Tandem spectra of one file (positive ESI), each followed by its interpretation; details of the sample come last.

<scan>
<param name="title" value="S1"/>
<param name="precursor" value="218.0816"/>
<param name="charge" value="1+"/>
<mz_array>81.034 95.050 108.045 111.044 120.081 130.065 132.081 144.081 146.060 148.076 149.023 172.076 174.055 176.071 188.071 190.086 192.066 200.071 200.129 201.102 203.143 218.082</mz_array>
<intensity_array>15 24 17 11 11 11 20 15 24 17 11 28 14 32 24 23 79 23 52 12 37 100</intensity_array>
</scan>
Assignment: The ion is C12H12NO3+. (p = 0.99). tR 2.9 min.
Annotated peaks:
  218.082 precursor
  200.071 C12H10NO2+ loss of H2O
  192.066 C10H10NO3+ loss of C2H2
  190.086 C11H12NO2+ loss of CO
  188.071 C11H10NO2+ loss of CH2O
  176.071 C10H10NO2+ loss of C2H2O
  174.055 C10H8NO2+ loss of C2H4O
  172.076 C11H10NO+ loss of CH2O2
  149.023 C8H5O3+ loss of C4H7N
  148.076 C9H10NO+ loss of C3H2O2
  146.060 C9H8NO+ loss of C3H4O2
  144.081 C10H10N+ loss of C2H2O3
  132.081 C9H10N+ loss of C3H2O3
  130.065 C9H8N+ loss of C3H4O3
  120.081 C8H10N+ loss of C4H2O3
  111.044 C6H7O2+
  108.045 C6H6NO+
  95.050 C6H7O+
  81.034 C5H5O+

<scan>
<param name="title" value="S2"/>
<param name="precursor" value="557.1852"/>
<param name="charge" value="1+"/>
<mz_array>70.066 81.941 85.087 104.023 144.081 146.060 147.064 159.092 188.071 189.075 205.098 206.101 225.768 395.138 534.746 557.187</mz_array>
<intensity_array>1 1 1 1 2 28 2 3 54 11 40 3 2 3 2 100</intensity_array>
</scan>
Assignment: No confident match or formula. tR 2.6 min.

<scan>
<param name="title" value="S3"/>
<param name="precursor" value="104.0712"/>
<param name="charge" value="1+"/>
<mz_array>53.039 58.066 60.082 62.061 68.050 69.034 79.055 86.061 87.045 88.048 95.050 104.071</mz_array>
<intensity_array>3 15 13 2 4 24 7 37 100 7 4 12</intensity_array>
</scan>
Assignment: Likely formula C4H9NO2 ([M+H]+, ion C4H10NO2+). (p = 0.94). tR 2.7 min.
Annotated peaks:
  104.071 precursor
  87.045 C4H7O2+ loss of NH3
  86.061 C4H8NO+ loss of H2O
  69.034 C4H5O+ loss of H2O + NH3
  68.050 C4H6N+ loss of 2 H2O
  60.082 C3H10N+ loss of CO2
  58.066 C3H8N+ loss of CH2O2
Structure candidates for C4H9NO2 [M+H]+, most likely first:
  gamma-Aminobutyric acid, NCCCC(=O)O: 0.37
  not listed: 0.63

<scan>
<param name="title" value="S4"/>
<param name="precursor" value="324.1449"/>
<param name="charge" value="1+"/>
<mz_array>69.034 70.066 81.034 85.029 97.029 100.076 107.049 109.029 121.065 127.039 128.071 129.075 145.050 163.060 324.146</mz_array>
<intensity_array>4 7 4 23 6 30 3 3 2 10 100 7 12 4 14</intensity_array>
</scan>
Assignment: The ion is C16H22NO6+. (p = 0.95). tR 2.8 min.
Annotated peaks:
  324.146 precursor
  145.050 C6H9O4+
  128.071 C6H10NO2+
  127.039 C6H7O3+
  100.076 C5H10NO+
  97.029 C5H5O2+
  85.029 C4H5O2+
  70.066 C4H8N+

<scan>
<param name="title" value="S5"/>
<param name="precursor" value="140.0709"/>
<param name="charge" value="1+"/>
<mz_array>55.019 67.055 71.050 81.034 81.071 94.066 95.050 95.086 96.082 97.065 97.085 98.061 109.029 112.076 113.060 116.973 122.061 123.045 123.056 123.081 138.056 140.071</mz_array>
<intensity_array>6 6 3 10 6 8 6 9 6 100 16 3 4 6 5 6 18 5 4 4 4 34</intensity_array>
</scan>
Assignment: The ion is C7H10NO2+. (p = 0.99). tR 3.0 min.
Annotated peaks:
  140.071 precursor
  123.045 C7H7O2+ loss of NH3
  122.061 C7H8NO+ loss of H2O
  113.060 C6H9O2+ loss of HCN
  112.076 C6H10NO+ loss of CO
  109.029 C6H5O2+ loss of CH5N
  97.065 C6H9O+ loss of HNCO
  96.082 C6H10N+ loss of CO2
  95.050 C6H7O+ loss of CH3NO
  94.066 C6H8N+ loss of CH2O2
  81.071 C6H9+ loss of CHNO2
  81.034 C5H5O+ loss of C2H5NO
  67.055 C5H7+ loss of C2H3NO2
  55.019 C3H3O+ loss of C4H7NO

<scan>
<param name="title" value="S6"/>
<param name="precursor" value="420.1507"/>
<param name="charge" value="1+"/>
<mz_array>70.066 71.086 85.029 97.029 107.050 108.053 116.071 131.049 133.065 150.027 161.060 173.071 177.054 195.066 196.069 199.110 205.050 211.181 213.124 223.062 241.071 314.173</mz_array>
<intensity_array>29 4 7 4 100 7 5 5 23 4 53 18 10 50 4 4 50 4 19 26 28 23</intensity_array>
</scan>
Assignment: The ion is C17H26NO11+. (p = 1.00). tR 2.9 min.
Annotated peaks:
  241.071 C11H13O6+
  223.062 C11H11O5+
  205.050 C11H9O4+
  195.066 C10H11O4+
  161.060 C10H9O2+
  133.065 C9H9O+
  131.049 C9H7O+
  107.050 C7H7O+
  97.029 C5H5O2+
  85.029 C4H5O2+

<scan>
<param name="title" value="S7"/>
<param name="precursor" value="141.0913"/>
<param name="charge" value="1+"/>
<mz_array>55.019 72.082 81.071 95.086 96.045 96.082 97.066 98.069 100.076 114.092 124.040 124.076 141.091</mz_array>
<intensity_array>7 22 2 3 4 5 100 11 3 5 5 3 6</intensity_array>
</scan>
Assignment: The ion is C8H13O2+. (p = 0.99). tR 2.8 min.
Annotated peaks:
  141.091 precursor
  97.066 C6H9O+ loss of C2H4O
  55.019 C3H3O+ loss of C5H10O

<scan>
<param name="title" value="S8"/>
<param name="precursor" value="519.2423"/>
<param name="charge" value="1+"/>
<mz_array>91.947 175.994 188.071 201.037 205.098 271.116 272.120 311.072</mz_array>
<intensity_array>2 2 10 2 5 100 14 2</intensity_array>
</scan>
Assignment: Not annotated. tR 2.6 min.

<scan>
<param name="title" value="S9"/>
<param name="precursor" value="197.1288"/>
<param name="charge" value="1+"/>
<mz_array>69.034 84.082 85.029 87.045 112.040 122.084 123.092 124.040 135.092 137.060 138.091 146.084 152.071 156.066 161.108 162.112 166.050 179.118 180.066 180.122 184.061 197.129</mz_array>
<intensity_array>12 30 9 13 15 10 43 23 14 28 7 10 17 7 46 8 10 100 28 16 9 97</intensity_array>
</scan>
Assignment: The ion is C10H17N2O2+. (p = 0.98). tR 2.6 min.
Annotated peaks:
  197.129 precursor
  179.118 C10H15N2O+ loss of H2O
  161.108 C10H13N2+ loss of 2 H2O
  152.071 C8H10NO2+ loss of C2H7N
  138.091 C8H12NO+ loss of C2H5NO
  137.060 C8H9O2+ loss of C2H8N2
  135.092 C8H11N2+ loss of C2H6O2
  124.040 C6H6NO2+ loss of C4H11N
  123.092 C7H11N2+ loss of C3H6O2
  122.084 C7H10N2+•
  112.040 C5H6NO2+ loss of C5H11N
  87.045 C4H7O2+
  85.029 C4H5O2+
  84.082 C5H10N+
  69.034 C4H5O+

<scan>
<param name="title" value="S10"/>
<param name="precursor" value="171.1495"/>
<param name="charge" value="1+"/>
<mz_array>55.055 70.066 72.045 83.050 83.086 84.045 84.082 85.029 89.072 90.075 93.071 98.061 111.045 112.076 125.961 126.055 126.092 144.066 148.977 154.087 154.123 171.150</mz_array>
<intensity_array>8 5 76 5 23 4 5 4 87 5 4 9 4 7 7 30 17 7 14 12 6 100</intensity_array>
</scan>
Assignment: Likely formula C9H18N2O ([M+H]+, ion C9H19N2O+). (p = 0.93). tR 2.8 min.
Annotated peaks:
  171.150 precursor
  154.123 C9H16NO+ loss of NH3
  126.092 C7H12NO+ loss of C2H7N
  112.076 C6H10NO+ loss of C3H9N
  98.061 C5H8NO+ loss of C4H11N
  93.071 C7H9+ loss of C2H10N2O
  89.072 C3H9N2O+ loss of C6H10
  84.082 C5H10N+ loss of C4H9NO
  84.045 C4H6NO+ loss of C5H13N
  83.086 C6H11+ loss of C3H8N2O
  83.050 C5H7O+ loss of C4H12N2
  72.045 C3H6NO+ loss of C6H13N
  70.066 C4H8N+
  55.055 C4H7+
Structure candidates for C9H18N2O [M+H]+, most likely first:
  3-Cyclohexyl-1,1-dimethylurea, CN(C)C(=O)NC1CCCCC1: 0.20
  not listed: 0.80

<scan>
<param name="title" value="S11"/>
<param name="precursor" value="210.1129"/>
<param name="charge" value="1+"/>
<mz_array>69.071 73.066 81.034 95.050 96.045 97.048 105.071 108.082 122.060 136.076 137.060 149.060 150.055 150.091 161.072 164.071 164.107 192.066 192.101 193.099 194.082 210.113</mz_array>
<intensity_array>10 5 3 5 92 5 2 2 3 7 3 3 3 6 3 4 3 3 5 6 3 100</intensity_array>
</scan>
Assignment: Ion formula probably C11H16NO3+. (p = 0.68). tR 3.0 min.
Annotated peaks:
  210.113 precursor
  164.071 C9H10NO2+ loss of C2H6O
  150.091 C9H12NO+ loss of C2H4O2
  136.076 C8H10NO+ loss of C3H6O2
  96.045 C5H6NO+
  95.050 C6H7O+
  73.066 C4H9O+
  69.071 C5H9+

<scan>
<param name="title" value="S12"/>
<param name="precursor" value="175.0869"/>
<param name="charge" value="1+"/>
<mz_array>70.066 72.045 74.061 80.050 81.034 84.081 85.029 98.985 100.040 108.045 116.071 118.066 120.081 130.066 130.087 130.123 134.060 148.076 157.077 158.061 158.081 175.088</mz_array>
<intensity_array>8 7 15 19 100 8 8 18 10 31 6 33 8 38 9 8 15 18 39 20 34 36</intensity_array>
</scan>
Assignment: The ion is C10H11N2O+. (p = 0.99). tR 3.0 min.
Annotated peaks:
  175.088 precursor
  158.061 C10H8NO+ loss of NH3
  157.077 C10H9N2+ loss of H2O
  148.076 C9H10NO+ loss of HCN
  134.060 C8H8NO+ loss of C2H3N
  130.066 C9H8N+ loss of CH3NO
  120.081 C8H10N+ loss of C2HNO
  118.066 C8H8N+ loss of C2H3NO
  108.045 C6H6NO+ loss of C4H5N
  81.034 C5H5O+ loss of C5H6N2
  80.050 C5H6N+ loss of C5H5NO
  72.045 C3H6NO+
  70.066 C4H8N+

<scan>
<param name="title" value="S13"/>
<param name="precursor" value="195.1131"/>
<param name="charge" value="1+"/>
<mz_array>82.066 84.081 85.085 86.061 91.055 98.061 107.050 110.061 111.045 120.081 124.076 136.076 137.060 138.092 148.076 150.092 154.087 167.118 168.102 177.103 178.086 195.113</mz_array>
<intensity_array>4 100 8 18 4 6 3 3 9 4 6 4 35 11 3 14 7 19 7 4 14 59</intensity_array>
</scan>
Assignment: The ion is C10H15N2O2+. (p = 1.00). tR 2.5 min.
Annotated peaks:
  195.113 precursor
  178.086 C10H12NO2+ loss of NH3
  168.102 C9H14NO2+ loss of HCN
  167.118 C9H15N2O+ loss of CO
  154.087 C8H12NO2+ loss of C2H3N
  150.092 C9H12NO+ loss of CH3NO
  138.092 C8H12NO+ loss of C2H3NO
  137.060 C8H9O2+ loss of C2H6N2
  124.076 C7H10NO+ loss of C3H5NO
  120.081 C8H10N+ loss of C2H5NO2
  111.045 C6H7O2+ loss of C4H8N2
  98.061 C5H8NO+ loss of C5H7NO
  86.061 C4H8NO+
  84.081 C5H10N+

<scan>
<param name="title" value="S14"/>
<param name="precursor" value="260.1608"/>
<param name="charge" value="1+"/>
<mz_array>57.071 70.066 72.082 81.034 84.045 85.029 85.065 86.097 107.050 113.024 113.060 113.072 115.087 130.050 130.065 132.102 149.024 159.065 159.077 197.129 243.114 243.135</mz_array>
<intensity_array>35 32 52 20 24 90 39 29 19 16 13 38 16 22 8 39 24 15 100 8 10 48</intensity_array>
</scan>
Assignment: Likely formula C11H21N3O4 ([M+H]+, ion C11H22N3O4+). (p = 0.85). tR 3.0 min.
Annotated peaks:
  243.135 C11H19N2O4+ loss of NH3
  197.129 C10H17N2O2+ loss of CH5NO2
  159.077 C6H11N2O3+
  159.065 C7H11O4+
  132.102 C6H14NO2+
  130.065 C9H8N+
  130.050 C5H8NO3+
  115.087 C5H11N2O+
  113.072 C5H9N2O+
  113.060 C6H9O2+
  113.024 C5H5O3+
  107.050 C7H7O+
  86.097 C5H12N+
  85.065 C5H9O+
  85.029 C4H5O2+
  84.045 C4H6NO+
  81.034 C5H5O+
  72.082 C4H10N+
  70.066 C4H8N+
  57.071 C4H9+

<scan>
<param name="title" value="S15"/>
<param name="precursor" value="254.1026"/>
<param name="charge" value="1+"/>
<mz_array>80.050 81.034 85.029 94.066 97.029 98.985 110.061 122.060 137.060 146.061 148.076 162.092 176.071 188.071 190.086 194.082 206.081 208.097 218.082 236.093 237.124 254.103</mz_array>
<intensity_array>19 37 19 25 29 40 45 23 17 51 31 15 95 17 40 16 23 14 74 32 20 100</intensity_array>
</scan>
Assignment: The ion is C12H16NO5+. (p = 1.00). tR 3.0 min.
Annotated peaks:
  254.103 precursor
  236.093 C12H14NO4+ loss of H2O
  218.082 C12H12NO3+ loss of 2 H2O
  194.082 C10H12NO3+ loss of C2H4O2
  190.086 C11H12NO2+ loss of CH2O2 + H2O
  188.071 C11H10NO2+ loss of CH6O3
  176.071 C10H10NO2+ loss of C2H6O3
  162.092 C10H12NO+ loss of C2H4O4
  148.076 C9H10NO+
  146.061 C9H8NO+
  137.060 C8H9O2+
  122.060 C7H8NO+
  110.061 C6H8NO+
  97.029 C5H5O2+
  94.066 C6H8N+
  85.029 C4H5O2+
  81.034 C5H5O+
  80.050 C5H6N+

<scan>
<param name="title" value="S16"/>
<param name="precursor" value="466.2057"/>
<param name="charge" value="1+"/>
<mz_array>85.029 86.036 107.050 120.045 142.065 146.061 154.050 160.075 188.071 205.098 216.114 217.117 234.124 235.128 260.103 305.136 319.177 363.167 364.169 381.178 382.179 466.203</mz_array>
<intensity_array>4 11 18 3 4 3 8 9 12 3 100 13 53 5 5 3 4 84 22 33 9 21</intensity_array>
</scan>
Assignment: No confident match or formula. tR 2.6 min.

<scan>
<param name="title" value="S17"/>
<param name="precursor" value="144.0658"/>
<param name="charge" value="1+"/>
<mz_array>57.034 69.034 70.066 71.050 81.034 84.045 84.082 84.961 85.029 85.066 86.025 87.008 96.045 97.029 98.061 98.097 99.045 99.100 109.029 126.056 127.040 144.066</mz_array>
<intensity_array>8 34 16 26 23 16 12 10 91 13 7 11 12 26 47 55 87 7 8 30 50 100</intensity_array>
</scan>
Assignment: The ion is C6H10NO3+. (p = 0.99). tR 2.8 min.
Annotated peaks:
  144.066 precursor
  127.040 C6H7O3+ loss of NH3
  126.056 C6H8NO2+ loss of H2O
  109.029 C6H5O2+ loss of H2O + NH3
  99.045 C5H7O2+ loss of CH3NO
  98.061 C5H8NO+ loss of CH2O2
  97.029 C5H5O2+ loss of CH5NO
  96.045 C5H6NO+ loss of CH4O2
  87.008 C3H3O3+ loss of C3H7N
  86.025 C3H4NO2+ loss of C3H6O
  85.066 C5H9O+ loss of CHNO2
  85.029 C4H5O2+ loss of C2H5NO
  84.045 C4H6NO+ loss of C2H4O2
  81.034 C5H5O+ loss of CH5NO2
  71.050 C4H7O+ loss of C2H3NO2
  70.066 C4H8N+ loss of C2H2O3
  69.034 C4H5O+ loss of C2H5NO2
  57.034 C3H5O+ loss of C3H5NO2

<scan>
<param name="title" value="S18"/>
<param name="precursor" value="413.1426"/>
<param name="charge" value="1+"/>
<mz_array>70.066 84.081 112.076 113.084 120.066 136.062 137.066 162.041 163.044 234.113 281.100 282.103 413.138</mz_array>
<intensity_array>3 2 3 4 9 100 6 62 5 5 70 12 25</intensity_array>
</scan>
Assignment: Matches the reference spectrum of N6-Threonylcarbamoyladenosine. Formula C15H20N6O8, ion [M+H]+, structure CC(O)C(NC(=O)Nc1ncnc2c1ncn2C1OC(CO)C(O)C1O)C(=O)O. tR 2.6 min.
Annotated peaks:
  281.100 C10H13N6O4+ from *n1cnc2c(NC(=O)NC(C(=O)O)C(C)O)ncnc21
  136.062 C5H6N5+ protonated adenine
  120.066 C4H10NO3+ from *NC(C(=O)O)C(C)O

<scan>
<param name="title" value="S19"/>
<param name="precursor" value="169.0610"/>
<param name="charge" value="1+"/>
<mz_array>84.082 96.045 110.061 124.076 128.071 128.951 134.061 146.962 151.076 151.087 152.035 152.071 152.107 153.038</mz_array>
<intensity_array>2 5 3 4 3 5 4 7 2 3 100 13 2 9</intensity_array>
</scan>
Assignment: The ion is C7H9N2O3+. (p = 0.97). tR 3.1 min.
Annotated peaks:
  152.035 C7H6NO3+ loss of NH3
  96.045 C5H6NO+ loss of C2H3NO2

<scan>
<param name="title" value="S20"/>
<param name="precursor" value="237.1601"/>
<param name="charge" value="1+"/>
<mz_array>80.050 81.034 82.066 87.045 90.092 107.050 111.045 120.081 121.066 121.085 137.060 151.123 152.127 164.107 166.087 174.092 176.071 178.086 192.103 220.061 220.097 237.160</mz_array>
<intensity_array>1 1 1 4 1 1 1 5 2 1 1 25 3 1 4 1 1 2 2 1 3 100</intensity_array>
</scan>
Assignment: The ion is C13H21N2O2+. (p = 0.98). tR 2.9 min.
Annotated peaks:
  237.160 precursor
  192.103 C11H14NO2+ loss of C2H7N
  178.086 C10H12NO2+ loss of C3H9N
  166.087 C9H12NO2+ loss of C4H9N
  151.123 C9H15N2+ loss of C4H6O2
  121.066 C8H9O+
  120.081 C8H10N+
  87.045 C4H7O2+

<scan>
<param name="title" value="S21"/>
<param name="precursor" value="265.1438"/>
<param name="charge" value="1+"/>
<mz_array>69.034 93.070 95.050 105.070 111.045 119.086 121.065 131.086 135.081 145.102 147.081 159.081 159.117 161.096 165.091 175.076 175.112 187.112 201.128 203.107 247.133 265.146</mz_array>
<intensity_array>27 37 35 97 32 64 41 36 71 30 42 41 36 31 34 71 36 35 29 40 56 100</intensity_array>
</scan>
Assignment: The ion is C15H21O4+. (p = 1.00). tR 2.7 min.
Annotated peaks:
  265.146 precursor
  203.107 C13H15O2+ loss of C2H6O2
  201.128 C14H17O+ loss of CH2O2 + H2O
  187.112 C13H15O+ loss of C2H6O3
  175.076 C11H11O2+ loss of C4H10O2
  165.091 C10H13O2+
  161.096 C11H13O+
  159.117 C12H15+
  159.081 C11H11O+
  147.081 C10H11O+
  145.102 C11H13+
  135.081 C9H11O+
  131.086 C10H11+
  121.065 C8H9O+
  119.086 C9H11+
  111.045 C6H7O2+
  105.070 C8H9+
  95.050 C6H7O+
  93.070 C7H9+
  69.034 C4H5O+

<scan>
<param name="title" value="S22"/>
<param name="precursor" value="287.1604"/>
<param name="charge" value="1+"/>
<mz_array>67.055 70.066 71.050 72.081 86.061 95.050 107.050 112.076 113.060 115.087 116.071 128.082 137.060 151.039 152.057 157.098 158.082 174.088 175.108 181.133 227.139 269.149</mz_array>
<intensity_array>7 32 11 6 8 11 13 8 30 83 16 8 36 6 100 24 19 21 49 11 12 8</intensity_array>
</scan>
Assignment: Likely formula C13H22N2O5 ([M+H]+, ion C13H23N2O5+). (p = 0.98). tR 2.5 min.
Annotated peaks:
  227.139 C11H19N2O3+ loss of C2H4O2
  175.108 C7H15N2O3+
  158.082 C7H12NO3+
  157.098 C7H13N2O2+
  152.057 C4H10NO5+
  151.039 C8H7O3+
  137.060 C8H9O2+
  116.071 C5H10NO2+
  115.087 C5H11N2O+
  113.060 C6H9O2+
  112.076 C6H10NO+
  107.050 C7H7O+
  95.050 C6H7O+
  86.061 C4H8NO+
  72.081 C4H10N+
  71.050 C4H7O+
  70.066 C4H8N+
  67.055 C5H7+

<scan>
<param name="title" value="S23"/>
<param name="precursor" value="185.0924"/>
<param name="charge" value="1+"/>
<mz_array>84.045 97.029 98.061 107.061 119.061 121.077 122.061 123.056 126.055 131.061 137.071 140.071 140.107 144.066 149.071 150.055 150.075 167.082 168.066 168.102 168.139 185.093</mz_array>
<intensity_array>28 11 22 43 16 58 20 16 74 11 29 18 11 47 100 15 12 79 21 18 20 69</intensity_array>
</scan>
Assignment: The ion is C8H13N2O3+. (p = 0.99). tR 2.7 min.
Annotated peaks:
  185.093 precursor
  168.066 C8H10NO3+ loss of NH3
  167.082 C8H11N2O2+ loss of H2O
  150.055 C8H8NO2+ loss of H2O + NH3
  149.071 C8H9N2O+ loss of 2 H2O
  144.066 C6H10NO3+ loss of C2H3N
  140.071 C7H10NO2+ loss of CH3NO
  137.071 C7H9N2O+ loss of CH4O2
  131.061 C8H7N2+ loss of 3 H2O
  126.055 C6H8NO2+ loss of C2H5NO
  123.056 C6H7N2O+ loss of C2H6O2
  122.061 C7H8NO+ loss of CH5NO2
  121.077 C7H9N2+ loss of CH2O2 + H2O
  119.061 C7H7N2+ loss of CH6O3
  107.061 C6H7N2+ loss of C2H6O3
  98.061 C5H8NO+ loss of C3H5NO2
  97.029 C5H5O2+ loss of C3H8N2O
  84.045 C4H6NO+

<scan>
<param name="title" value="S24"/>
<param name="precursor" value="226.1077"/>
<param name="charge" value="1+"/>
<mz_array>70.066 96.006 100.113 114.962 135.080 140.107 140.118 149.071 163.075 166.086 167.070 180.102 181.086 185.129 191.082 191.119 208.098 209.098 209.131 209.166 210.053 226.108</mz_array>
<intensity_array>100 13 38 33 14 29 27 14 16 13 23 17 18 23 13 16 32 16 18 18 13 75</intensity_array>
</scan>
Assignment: The ion is C11H16NO4+. (p = 0.97). tR 2.5 min.
Annotated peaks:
  226.108 precursor
  208.098 C11H14NO3+ loss of H2O
  181.086 C10H13O3+ loss of CH3NO
  180.102 C10H14NO2+ loss of CH2O2
  167.070 C9H11O3+ loss of C2H5NO
  166.086 C9H12NO2+ loss of C2H4O2
  163.075 C10H11O2+ loss of CH5NO2
  140.107 C8H14NO+ loss of C3H2O3
  135.080 C9H11O+ loss of C2H5NO3
  70.066 C4H8N+

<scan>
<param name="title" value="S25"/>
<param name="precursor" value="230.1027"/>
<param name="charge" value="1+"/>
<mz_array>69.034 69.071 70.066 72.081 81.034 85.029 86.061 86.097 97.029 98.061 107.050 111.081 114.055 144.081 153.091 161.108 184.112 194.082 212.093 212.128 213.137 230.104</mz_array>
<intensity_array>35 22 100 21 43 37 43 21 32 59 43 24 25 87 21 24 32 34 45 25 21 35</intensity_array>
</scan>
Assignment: The ion is C10H16NO5+. (p = 1.00). tR 2.5 min.
Annotated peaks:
  230.104 precursor
  212.093 C10H14NO4+ loss of H2O
  194.082 C10H12NO3+ loss of 2 H2O
  114.055 C5H8NO2+
  111.081 C7H11O+
  107.050 C7H7O+
  98.061 C5H8NO+
  97.029 C5H5O2+
  86.097 C5H12N+
  86.061 C4H8NO+
  85.029 C4H5O2+
  81.034 C5H5O+
  72.081 C4H10N+
  70.066 C4H8N+
  69.071 C5H9+
  69.034 C4H5O+
Structure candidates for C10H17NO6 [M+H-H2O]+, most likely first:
  Linamarin, CC(C)(C#N)OC1OC(CO)C(O)C(O)C1O: 0.30
  not listed: 0.70

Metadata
Species: Cyrtopodium glutiniferum
MS platform: Q Exactive Plus
Preparation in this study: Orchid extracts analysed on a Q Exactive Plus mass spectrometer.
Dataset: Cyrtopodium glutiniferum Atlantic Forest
